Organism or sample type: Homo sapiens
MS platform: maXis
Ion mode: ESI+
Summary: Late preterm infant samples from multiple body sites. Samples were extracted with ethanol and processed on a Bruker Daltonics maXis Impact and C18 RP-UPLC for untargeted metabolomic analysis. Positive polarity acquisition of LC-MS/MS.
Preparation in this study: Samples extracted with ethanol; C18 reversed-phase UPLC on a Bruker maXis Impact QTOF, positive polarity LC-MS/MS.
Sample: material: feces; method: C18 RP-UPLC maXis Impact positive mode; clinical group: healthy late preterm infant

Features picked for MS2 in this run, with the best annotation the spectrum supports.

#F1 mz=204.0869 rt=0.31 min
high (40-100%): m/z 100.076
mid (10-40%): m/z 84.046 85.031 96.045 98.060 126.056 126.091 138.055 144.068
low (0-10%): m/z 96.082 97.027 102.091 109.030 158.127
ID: Ion formula C8H14NO5+; adduct and structure open.
Annotated peaks: 96.045 = C5H6NO+ | 96.082 = C6H10N+ | 98.060 = C5H8NO+ | 100.076 = C5H10NO+ | 102.091 = C5H12NO+ | 126.056 = C6H8NO2+ | 126.091 = C7H12NO+ | 138.055 = C7H8NO2+

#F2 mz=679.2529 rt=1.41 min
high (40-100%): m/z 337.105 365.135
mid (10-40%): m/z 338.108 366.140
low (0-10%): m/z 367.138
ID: Formula only (level 4): ion C21H48N2O20P+; adduct uncertain.

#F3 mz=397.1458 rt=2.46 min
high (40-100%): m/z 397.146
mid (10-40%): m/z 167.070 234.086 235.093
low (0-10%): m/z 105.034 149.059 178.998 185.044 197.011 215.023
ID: Likely formula C17H26O9 ([M+Na]+, ion C17H26NaO9+).
Annotated peaks: 105.034 = C7H5O+ | 167.070 = C9H11O3+ | 185.044 = C8H9O5+ | 234.086 = C11H15NaO4+• | 235.093 = C11H16NaO4+ | 397.146 = precursor
Candidates for C17H26O9 [M+Na]+, with the chance of each: Dihydrosyringin, COc1cc(CCCO)cc(OC)c1OC1OC(CO)C(O)C(O)C1O: 0.41 | not listed: 0.59
